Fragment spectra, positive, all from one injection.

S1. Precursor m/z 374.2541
60.0812 : 22 [C3H10N+]
67.0545 : 2
69.0701 : 2
81.0700 : 5 [C6H9+]
83.0856 : 4
85.0285 : 100 [C4H5O2+]
86.0318 : 2
93.0699 : 4
95.0855 : 3
97.0648 : 2
107.0855 : 4
109.1012 : 2
111.0804 : 3
121.1011 : 3
133.1012 : 2
135.1168 : 2
144.1019 : 6 [C7H14NO2+]
149.1325 : 22 [C11H17+]
159.1169 : 5 [C12H15+]
167.1430 : 15 [C11H19O+]
177.1275 : 3
195.1379 : 3
213.1480 : 5 [C12H21O3+ (C7H15NO3 lost)]
231.1591 : 43 [C12H23O4+ (C7H13NO2 lost)]
232.1623 : 3
248.1279 : 3
269.1742 : 6 [C15H25O4+ (C4H11NO2 lost)]
297.1689 : 6 [C16H25O5+ (C3H11NO lost)]
315.1800 : 7 [C16H27O6+ (C3H9N lost)]
355.2631 : 4
374.2538 : 81 [precursor]
Which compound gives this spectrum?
Fragments are those of a acylcarnitine. Mass fits CAR 12:1;O2, C19H35NO6, as [M+H]+. RT 4.0 min.

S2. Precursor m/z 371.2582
81.0700 : 12 [C6H9+]
93.0699 : 11 [C7H9+]
95.0855 : 17 [C7H11+]
101.0597 : 9 [C5H9O2+]
105.0699 : 11 [C8H9+]
107.0855 : 12 [C8H11+]
119.0855 : 11 [C9H11+]
121.0648 : 15 [C8H9O+]
121.1011 : 13 [C9H13+]
131.0855 : 11 [C10H11+]
133.1011 : 12
143.0855 : 10 [C11H11+]
145.1012 : 23 [C11H13+]
147.1168 : 10 [C11H15+]
157.1013 : 23 [C12H13+]
159.1169 : 24 [C12H15+]
169.1012 : 9 [C13H13+]
171.1169 : 14 [C13H15+]
173.1325 : 9 [C13H17+ (C11H18O3 lost)]
183.1168 : 11 [C14H15+ (C10H20O3 lost)]
185.1325 : 12 [C14H17+ (C10H18O3 lost)]
197.1324 : 21 [C15H17+ (C9H18O3 lost)]
199.1480 : 10 [C15H19+ (C9H16O3 lost)]
209.1329 : 8 [C16H17+ (C8H18O3 lost)]
211.1481 : 21 [C16H19+ (C8H16O3 lost)]
225.1639 : 14 [C17H21+ (C7H14O3 lost)]
227.1433 : 7 [C16H19O+ (C8H16O2 lost)]
229.1587 : 8 [C16H21O+ (C8H14O2 lost)]
235.1483 : 8
245.1535 : 10 [C16H21O2+ (C8H14O lost)]
252.1871 : 10 [C19H24+•]
317.2260 : 11 [C24H29+ (3 H2O lost)]
335.2368 : 22 [C24H31O+ (2 H2O lost)]
353.2478 : 100 [C24H33O2+ (H2O lost)]
354.2510 : 11
371.2576 : 51 [precursor]
Identity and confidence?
The ion is C24H35O3+. RT 3.9 min.

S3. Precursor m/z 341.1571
55.0547 : 3 [C4H7+]
57.0340 : 1
60.0812 : 5
67.0546 : 5 [C5H7+]
69.0702 : 6 [C5H9+]
70.0653 : 1
73.0653 : 2
79.0544 : 9 [C6H7+]
81.0700 : 7 [C6H9+]
83.0105 : 4 [C2H4NaO2+]
83.0493 : 10 [C5H7O+]
85.0285 : 31 [C4H5O2+]
85.0649 : 2
86.0317 : 2
86.0965 : 3
93.0699 : 20 [C7H9+]
95.0855 : 62 [C7H11+]
96.0886 : 2
97.0647 : 2
109.1012 : 6 [C8H13+]
114.0548 : 4
121.1012 : 16 [C9H13+]
137.1328 : 2
139.1117 : 13 [C9H15O+]
144.1017 : 1
161.0942 : 2
167.0681 : 4 [C7H12NaO3+ (C8H14O4 lost)]
182.1175 : 11
191.1038 : 2
199.1325 : 4 [C11H19O3+ (C4H7NaO4 lost)]
221.1149 : 7 [C11H18NaO3+ (C4H8O4 lost)]
253.1456 : 1
281.1355 : 37 [C13H22NaO5+ (C2H4O2 lost)]
281.1697 : 1
282.1393 : 2
341.1573 : 100 [precursor]
Identity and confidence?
C15H26NaO7+; most likely C15H26O7 as [M+Na]+. No structure assigned. RT 4.0 min.

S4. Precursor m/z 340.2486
60.0812 : 15 [C3H10N+]
67.0546 : 4
69.0702 : 3
73.0650 : 8 [C4H9O+]
79.0543 : 3
81.0700 : 10 [C6H9+]
83.0493 : 3
85.0285 : 100 [C4H5O2+]
86.0966 : 2
93.0699 : 6 [C7H9+]
95.0855 : 19 [C7H11+]
109.1012 : 4
121.1011 : 6 [C9H13+]
131.1066 : 2
135.1169 : 2
137.1325 : 7 [C10H17+]
139.1117 : 3
144.1020 : 4 [C7H14NO2+ (C12H20O2 lost)]
161.1326 : 4
179.1431 : 3
221.1151 : 2
281.1355 : 11
281.1732 : 2
340.2485 : 37 [precursor]
Identity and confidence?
CAR 12:2, C19H33NO4, [M+H]+; acylcarnitine by its class-specific fragments. The chain is known only by its carbons and double bonds. RT 4.0 min.

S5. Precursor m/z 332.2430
60.0812 : 12 [C3H10N+]
69.0702 : 3
81.0701 : 3
85.0285 : 100 [C4H5O2+]
93.0700 : 2
95.0856 : 2
103.0390 : 4
135.1168 : 5 [C10H15+ (C7H19NO5 lost)]
144.1019 : 4
145.0495 : 9 [C6H9O4+ (C11H25NO lost)]
149.0598 : 3
153.1275 : 5 [C10H17O+ (C7H17NO4 lost)]
255.1588 : 5 [C14H23O4+ (C3H11NO lost)]
273.1695 : 3
332.2431 : 54 [precursor]
What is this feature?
Level 3: CAR 10:0;O | C17H33NO5 | [M+H]+. RT 4.1 min.

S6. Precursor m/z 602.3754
73.0286 : 4
81.0701 : 2
85.0284 : 5 [C4H5O2+]
87.0442 : 6 [C4H7O2+]
89.0597 : 35 [C4H9O2+]
97.1012 : 5 [C7H13+]
99.0439 : 3
103.0388 : 2
107.0855 : 3
125.0961 : 7 [C8H13O+]
133.0859 : 19
162.1126 : 9 [C7H16NO3+]
177.1125 : 6 [C8H17O4+]
180.1020 : 3
197.1170 : 3
215.1279 : 100 [C11H19O4+]
216.1316 : 5
255.1488 : 5
259.1536 : 15 [C13H23O5+]
299.1382 : 6
303.1794 : 10 [C15H27O6+]
347.2070 : 4
Best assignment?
C27H56NO13+; most likely C27H52O13 as [M+NH4]+. No structure assigned. RT 4.1 min.
Possible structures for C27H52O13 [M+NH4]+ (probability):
  O=C(O)CCCCCCCC(=O)OCCOCCOCCOCCOCCOCCOCCOCCOCCO (in silico) (15%)
  O=C(CCCCCCCC(=O)OCCOCCOCCOCCOCCO)OCCOCCOCCOCCO (in silico) (7%)
  something else (78%)

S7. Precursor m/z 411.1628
67.0545 : 6 [C5H7+]
70.0654 : 3
72.0810 : 2
73.0287 : 7 [C3H5O2+]
79.0543 : 5 [C6H7+]
81.0701 : 2
85.0287 : 4
86.0965 : 4
89.0597 : 7 [C4H9O2+]
91.0541 : 4 [C7H7+]
93.0698 : 4
95.0491 : 8 [C6H7O+]
95.0854 : 2
105.0700 : 5 [C8H9+]
107.0856 : 13 [C8H11+]
109.1012 : 6 [C8H13+]
119.0852 : 2
121.1008 : 2
124.0758 : 2
131.0855 : 28 [C10H11+]
133.0860 : 3
149.0961 : 26 [C10H13O+]
162.1125 : 3
180.1020 : 7
199.1328 : 100 [C11H19O3+]
200.1362 : 18
231.0991 : 10 [C12H16NaO3+ (C6H12O6 lost)]
291.1198 : 28 [C14H20NaO5+ (C4H8O4 lost)]
325.1513 : 2
351.1416 : 49 [C16H24NaO7+ (C2H4O2 lost)]
352.1444 : 4
411.1606 : 68 [precursor]
Annotation?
C18H28NaO9+; most likely C18H28O9 as [M+Na]+. No structure assigned. RT 4.1 min.
Possible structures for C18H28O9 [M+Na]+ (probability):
  CC(=O)OCC(OC(C)=O)C1(C)CCC(C(C)(COC(C)=O)OC(C)=O)O1 (9%)
  CC(=O)OCC(C)C(OC(C)=O)C1OC(OC(C)=O)CC(OC(C)=O)C1C (3%)
  something else (88%)

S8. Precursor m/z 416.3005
55.0547 : 4 [C4H7+]
60.0812 : 20 [C3H10N+]
67.0545 : 3 [C5H7+]
69.0702 : 20 [C5H9+]
81.0700 : 16 [C6H9+]
83.0856 : 7 [C6H11+]
85.0285 : 45 [C4H5O2+]
89.0597 : 3
93.0698 : 5 [C7H9+]
95.0855 : 23 [C7H11+]
97.0647 : 3 [C6H9O+]
97.1011 : 3 [C7H13+]
107.0855 : 9 [C8H11+]
109.1012 : 25 [C8H13+]
119.0855 : 2 [C9H11+]
121.1011 : 21 [C9H13+]
123.1167 : 11 [C9H15+]
125.0597 : 8 [C7H9O2+]
125.0959 : 2 [C8H13O+]
135.1167 : 14 [C10H15+]
137.1325 : 4 [C10H17+]
143.0702 : 2 [C7H11O3+]
144.1019 : 6 [C7H14NO2+]
149.1324 : 3 [C11H17+]
155.1066 : 2 [C9H15O2+]
159.1168 : 3 [C12H15+]
161.1324 : 4 [C12H17+]
163.1116 : 4 [C11H15O+]
177.1638 : 6 [C13H21+]
181.1220 : 3 [C11H17O2+]
191.1793 : 6 [C14H23+]
201.1635 : 5 [C15H21+]
219.1745 : 7 [C15H23O+ (C7H19NO5 lost)]
237.1848 : 8 [C15H25O2+ (C7H17NO4 lost)]
321.2054 : 3 [C19H29O4+ (C3H13NO2 lost)]
416.3011 : 100 [precursor]
Identity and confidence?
Level 3: CAR 15:1;O2 | C22H41NO6 | [M+H]+. RT 3.9 min.

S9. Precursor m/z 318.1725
67.0545 : 6 [C5H7+]
69.0702 : 4
79.0545 : 5 [C6H7+]
81.0700 : 11 [C6H9+]
85.0285 : 10 [C4H5O2+]
85.0650 : 3
86.0059 : 7 [C3H4NS+]
86.0966 : 3
93.0699 : 8 [C7H9+]
95.0855 : 6 [C7H11+]
105.0698 : 3
107.0855 : 7 [C8H11+]
109.1012 : 9 [C8H13+]
121.1011 : 9 [C9H13+ (C6H15NO4S lost)]
123.1168 : 3
132.0114 : 29 [C4H6NO2S+ (C11H22O2 lost)]
133.1012 : 7
141.0733 : 3
151.1120 : 4 [C10H15O+ (C5H13NO3S lost)]
163.1481 : 3
184.1155 : 35 [C10H18NS+ (C5H10O4 lost)]
187.0787 : 21 [C9H15O2S+ (C6H13NO2 lost)]
192.1014 : 4
225.0431 : 3
226.1262 : 19 [C12H20NOS+ (C3H8O3 lost)]
229.1336 : 5
230.1209 : 100 [C11H20NO2S+ (C4H8O2 lost)]
231.1246 : 5
257.1277 : 5
272.1676 : 52 [C14H26NO2S+ (CH2O2 lost)]
285.1226 : 4
289.1544 : 4
299.1394 : 8
299.2362 : 7
301.1537 : 14
318.1734 : 84 [precursor]
What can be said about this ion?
C15H28NO4S+; most likely C15H27NO4S as [M+H]+. No structure assigned. RT 4.1 min.

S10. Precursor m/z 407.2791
81.0700 : 9 [C6H9+]
93.0699 : 7 [C7H9+]
95.0855 : 9 [C7H11+]
105.0699 : 8 [C8H9+]
107.0855 : 9 [C8H11+]
109.1012 : 10 [C8H13+]
119.0855 : 7 [C9H11+]
121.1011 : 11 [C9H13+]
131.0854 : 6 [C10H11+]
133.1011 : 11
135.1167 : 8 [C10H15+]
145.1012 : 16 [C11H13+]
147.1168 : 14 [C11H15+]
149.1326 : 6 [C11H17+]
157.1012 : 21 [C12H13+]
159.1168 : 21 [C12H15+]
161.1325 : 16 [C12H17+]
171.1168 : 6 [C13H15+]
185.1324 : 7 [C14H17+]
191.1066 : 6 [C12H15O2+]
197.1325 : 10 [C15H17+]
199.1480 : 9 [C15H19+]
203.1066 : 9
211.1483 : 10 [C16H19+ (C8H20O5 lost)]
213.1638 : 10 [C16H21+ (C8H18O5 lost)]
225.1638 : 6
243.1375 : 7
307.2413 : 32 [C23H31+ (CH8O5 lost)]
317.2263 : 8 [C24H29+ (H10O5 lost)]
325.2522 : 23 [C23H33O+ (CH6O4 lost)]
335.2367 : 24 [C24H31O+ (H8O4 lost)]
343.2634 : 7 [C23H35O2+ (CH2O2 + H2O lost)]
353.2477 : 100 [C24H33O2+ (3 H2O lost)]
354.2510 : 10
371.2582 : 34 [C24H35O3+ (2 H2O lost)]
389.2692 : 8 [C24H37O4+ (H2O lost)]
Identity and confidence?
3-alpha-7-beta-12-keto, C24H38O5, [M+H]+, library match (level 2). SMILES CC(CCC(=O)O)C1CCC2C3C(O)CC4CC(O)CCC4(C)C3CC(=O)C12C. Class: Steroids and steroid derivatives. RT 4.0 min.

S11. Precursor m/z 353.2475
81.0700 : 9 [C6H9+]
93.0699 : 7 [C7H9+]
95.0855 : 10 [C7H11+]
101.0597 : 4 [C5H9O2+]
105.0699 : 7 [C8H9+]
107.0855 : 6 [C8H11+]
109.1012 : 5 [C8H13+]
119.0856 : 5 [C9H11+]
121.1013 : 8 [C9H13+]
131.0856 : 8 [C10H11+]
133.1012 : 7
143.0856 : 8 [C11H11+]
145.1012 : 15 [C11H13+]
147.1168 : 6 [C11H15+]
157.1013 : 38 [C12H13+ (C12H20O2 lost)]
159.1169 : 16 [C12H15+ (C12H18O2 lost)]
169.1014 : 5 [C13H13+ (C11H20O2 lost)]
171.1169 : 9 [C13H15+ (C11H18O2 lost)]
173.1325 : 5 [C13H17+ (C11H16O2 lost)]
183.1168 : 9 [C14H15+ (C10H18O2 lost)]
185.1326 : 8 [C14H17+ (C10H16O2 lost)]
197.1325 : 13 [C15H17+ (C9H16O2 lost)]
199.1480 : 6 [C15H19+ (C9H14O2 lost)]
209.1331 : 6 [C16H17+ (C8H16O2 lost)]
211.1482 : 16 [C16H19+ (C8H14O2 lost)]
225.1639 : 10 [C17H21+ (C7H12O2 lost)]
235.1483 : 13 [C18H19+ (C6H14O2 lost)]
243.1377 : 7 [C16H19O2+ (C8H14 lost)]
245.1537 : 7 [C16H21O2+ (C8H12 lost)]
252.1869 : 9 [C19H24+•]
253.1586 : 8 [C18H21O+ (C6H12O lost)]
271.1689 : 13 [C18H23O2+ (C6H10 lost)]
297.1843 : 6 [C20H25O2+ (C4H8 lost)]
317.2262 : 10 [C24H29+ (2 H2O lost)]
335.2368 : 14 [C24H31O+ (H2O lost)]
353.2479 : 100 [precursor]
Identity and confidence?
The ion is C24H33O2+. Possibly formed in the source. RT 4.0 min.

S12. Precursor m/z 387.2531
69.0702 : 17 [C5H9+]
81.0700 : 24 [C6H9+]
85.0285 : 40 [C4H5O2+]
89.0598 : 26
93.0700 : 17 [C7H9+]
95.0856 : 27 [C7H11+]
97.0647 : 17 [C6H9O+]
99.0441 : 49 [C5H7O2+]
105.0699 : 16 [C8H9+]
107.0854 : 22 [C8H11+]
109.1012 : 17 [C8H13+]
119.0855 : 24 [C9H11+]
121.1011 : 19 [C9H13+]
133.1011 : 32
145.1012 : 28 [C11H13+]
147.1168 : 30 [C11H15+]
157.1013 : 18 [C12H13+]
159.1169 : 21 [C12H15+]
171.1168 : 22 [C13H15+]
173.0962 : 26 [C12H13O+]
173.1325 : 33 [C13H17+]
185.1322 : 18 [C14H17+]
187.1118 : 21 [C13H15O+]
191.1066 : 21 [C12H15O2+ (C12H20O2 lost)]
199.1115 : 15 [C14H15O+ (C10H20O3 lost)]
209.1330 : 21 [C16H17+ (C8H18O4 lost)]
213.1637 : 58 [C16H21+ (C8H14O4 lost)]
223.0946 : 24
227.1431 : 21 [C16H19O+ (C8H16O3 lost)]
273.1856 : 24 [C18H25O2+ (C6H10O2 lost)]
286.1923 : 34 [C19H26O2+•]
287.1998 : 21 [C19H27O2+ (C5H8O2 lost)]
333.2211 : 61 [C24H29O+ (3 H2O lost)]
351.2321 : 85 [C24H31O2+ (2 H2O lost)]
369.2419 : 38 [C24H33O3+ (H2O lost)]
387.2524 : 100 [precursor]
What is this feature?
The ion is C24H35O4+. RT 4.1 min.

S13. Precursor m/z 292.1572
55.0183 : 4 [C3H3O+]
55.0547 : 4
57.0340 : 4 [C3H5O+]
57.0704 : 5 [C4H9+]
67.0545 : 5 [C5H7+]
69.0702 : 34 [C5H9+]
70.0654 : 4
71.0495 : 5 [C4H7O+]
79.0544 : 6 [C6H7+]
81.0700 : 14 [C6H9+]
83.0856 : 11 [C6H11+]
84.0808 : 4
85.0285 : 6 [C4H5O2+]
91.0542 : 4
93.0700 : 15 [C7H9+ (C6H17NO4S lost)]
95.0855 : 17 [C7H11+ (C6H15NO4S lost)]
97.0648 : 18 [C6H9O+ (C7H17NO3S lost)]
105.0005 : 3
107.0856 : 20 [C8H11+ (C5H15NO4S lost)]
109.1012 : 10 [C8H13+ (C5H13NO4S lost)]
111.0805 : 6 [C7H11O+ (C6H15NO3S lost)]
111.1168 : 7 [C8H15+ (C5H11NO4S lost)]
135.1169 : 67 [C10H15+ (C3H11NO4S lost)]
143.0890 : 22 [C8H15S+ (C5H11NO4 lost)]
153.1275 : 100 [C10H17O+ (C3H9NO3S lost)]
154.1311 : 4
155.1068 : 4
166.0864 : 19
167.0898 : 3
171.1381 : 21 [C10H19O2+ (C3H7NO2S lost)]
213.1480 : 7 [C12H21O3+ (CH5NOS lost)]
222.1088 : 4
235.1300 : 4
240.1196 : 4
275.1309 : 35 [C13H23O4S+ (NH3 lost)]
292.1579 : 6 [precursor]
What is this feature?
The ion is C13H26NO4S+. Class: Carboxylic acids and derivatives. RT 3.9 min.

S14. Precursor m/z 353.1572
67.0546 : 2
71.0494 : 2
79.0544 : 2
81.0700 : 6 [C6H9+]
85.0285 : 2
91.0542 : 5 [C7H7+]
93.0699 : 25 [C7H9+]
95.0855 : 2
97.0647 : 4 [C6H9O+]
105.0699 : 5 [C8H9+]
107.0855 : 5 [C8H11+]
109.1012 : 3 [C8H13+]
115.0752 : 1
133.1011 : 18
143.0854 : 1
145.1011 : 2
151.1118 : 12 [C10H15O+]
157.1011 : 3 [C12H13+ (C4H13NaO7 lost)]
163.0727 : 1
197.1324 : 1
211.1323 : 5 [C12H19O3+ (C4H7NaO4 lost)]
225.1637 : 1
233.1147 : 10 [C12H18NaO3+ (C4H8O4 lost)]
235.1488 : 3
243.1381 : 1
245.1532 : 1
253.1588 : 2
271.1699 : 3
292.1236 : 1
293.1354 : 58 [C14H22NaO5+ (C2H4O2 lost)]
294.1388 : 4
297.1848 : 1
317.2269 : 2
335.2366 : 2
353.1572 : 100 [precursor]
What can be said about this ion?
C16H26NaO7+; most likely C16H26O7 as [M+Na]+. No structure assigned. RT 4.1 min.

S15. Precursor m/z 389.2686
81.0700 : 9 [C6H9+]
93.0699 : 8 [C7H9+]
95.0855 : 14 [C7H11+]
105.0698 : 7 [C8H9+]
107.0855 : 10 [C8H11+]
109.1012 : 7 [C8H13+]
119.0855 : 8 [C9H11+]
121.1011 : 10 [C9H13+]
131.0855 : 8 [C10H11+]
133.1011 : 10
143.0855 : 8 [C11H11+]
145.1012 : 16 [C11H13+]
147.1168 : 8 [C11H15+]
157.1012 : 21 [C12H13+]
159.1168 : 16 [C12H15+]
169.1013 : 7 [C13H13+]
171.1167 : 10 [C13H15+]
183.1169 : 9 [C14H15+]
185.1324 : 10 [C14H17+]
197.1324 : 17 [C15H17+ (C9H20O4 lost)]
199.1482 : 9 [C15H19+ (C9H18O4 lost)]
209.1326 : 8 [C16H17+ (C8H20O4 lost)]
211.1481 : 18 [C16H19+ (C8H18O4 lost)]
222.1127 : 8
225.1639 : 12 [C17H21+ (C7H16O4 lost)]
229.1588 : 7 [C16H21O+ (C8H16O3 lost)]
235.1483 : 10
245.1533 : 7 [C16H21O2+ (C8H16O2 lost)]
271.1689 : 8 [C18H23O2+ (C6H14O2 lost)]
317.2263 : 14 [C24H29+ (H8O4 lost)]
335.2365 : 28 [C24H31O+ (3 H2O lost)]
353.2477 : 100 [C24H33O2+ (2 H2O lost)]
354.2513 : 11
371.2581 : 65 [C24H35O3+ (H2O lost)]
372.2620 : 7
389.2672 : 7 [precursor]
What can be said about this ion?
The ion is C24H37O4+. Class: Steroids and steroid derivatives. RT 3.9 min.

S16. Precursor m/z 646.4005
55.0548 : 7 [C4H7+]
67.0545 : 8 [C5H7+]
70.0654 : 6
73.0287 : 8 [C3H5O2+]
79.0544 : 11 [C6H7+]
81.0337 : 13 [C5H5O+]
81.0700 : 13 [C6H9+]
83.0493 : 11 [C5H7O+]
85.0286 : 11 [C4H5O2+]
87.0441 : 14 [C4H7O2+]
89.0597 : 54 [C4H9O2+]
91.0543 : 8 [C7H7+]
93.0700 : 10 [C7H9+]
95.0490 : 8 [C6H7O+]
95.0856 : 9 [C7H11+]
99.0437 : 7 [C5H7O2+]
105.0699 : 8 [C8H9+]
107.0856 : 8 [C8H11+]
109.1012 : 7 [C8H13+]
119.0854 : 6 [C9H11+]
125.0961 : 9 [C8H13O+]
131.0854 : 8 [C10H11+]
133.0860 : 29
133.1007 : 8
145.1015 : 6 [C11H13+]
177.1126 : 8 [C8H17O4+]
180.1017 : 6 [C10H14NO2+]
215.1279 : 100 [C11H19O4+]
259.1537 : 15 [C13H23O5+]
281.2259 : 8 [C21H29+]
299.1391 : 6
303.1788 : 12
325.2520 : 13 [C23H33O+]
343.2645 : 7 [C23H35O2+]
345.1451 : 21
447.3447 : 7
Which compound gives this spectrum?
C29H60NO14+; most likely C29H56O14 as [M+NH4]+. No structure assigned. RT 4.2 min.
Possible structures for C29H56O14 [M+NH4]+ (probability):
  C#CCOCCOCCOCCOCCOCCOCCOCCOCCOCCOCCOCCOCCOCCO (14%)
  O=C(O)CCCCCCCC(=O)OCCOCCOCCOCCOCCOCCOCCOCCOCCOCCO (in silico) (11%)
  something else (75%)

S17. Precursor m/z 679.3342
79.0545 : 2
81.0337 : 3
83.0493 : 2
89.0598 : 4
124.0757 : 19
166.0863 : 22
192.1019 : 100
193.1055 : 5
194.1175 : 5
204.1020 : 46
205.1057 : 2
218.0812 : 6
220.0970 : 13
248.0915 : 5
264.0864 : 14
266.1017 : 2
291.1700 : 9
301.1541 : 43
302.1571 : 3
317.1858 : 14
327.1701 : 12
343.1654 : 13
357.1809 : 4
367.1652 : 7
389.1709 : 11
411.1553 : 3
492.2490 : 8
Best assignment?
No annotation. RT 4.2 min.

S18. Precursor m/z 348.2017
67.0545 : 7 [C5H7+]
69.0702 : 3
70.0653 : 3
71.0494 : 3
79.0544 : 5 [C6H7+]
81.0700 : 13 [C6H9+]
83.0493 : 3
85.0285 : 3
85.0650 : 2
91.0542 : 17 [C7H7+]
93.0699 : 100 [C7H9+]
94.0732 : 4
95.0491 : 3
95.0854 : 3
97.0648 : 37 [C6H9O+]
105.0699 : 14 [C8H9+]
107.0855 : 15 [C8H11+]
109.0648 : 2
109.1012 : 7 [C8H13+]
123.0804 : 2
123.1170 : 2
133.1012 : 68
134.1045 : 3
135.1167 : 3
149.0959 : 3
150.0997 : 3
151.1118 : 78 [C10H15O+ (C6H15NO6 lost)]
152.1152 : 4
153.1274 : 4 [C10H17O+ (C6H13NO6 lost)]
169.1225 : 3
211.1329 : 73 [C12H19O3+ (C4H11NO4 lost)]
212.1362 : 4
261.1428 : 2
271.1536 : 15 [C14H23O5+ (C2H7NO2 lost)]
Identity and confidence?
C16H30NO7+; most likely C16H26O7 as [M+NH4]+. No structure assigned. RT 4.1 min.

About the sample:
Organism: Homo sapiens
Instrument: Q Exactive
Study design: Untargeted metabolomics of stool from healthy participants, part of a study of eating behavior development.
Extract: ethanol-water (9:1)
Clinical group: healthy
Material: stool
Method: C18 RP-UHPLC, Q Exactive, positive mode
Project: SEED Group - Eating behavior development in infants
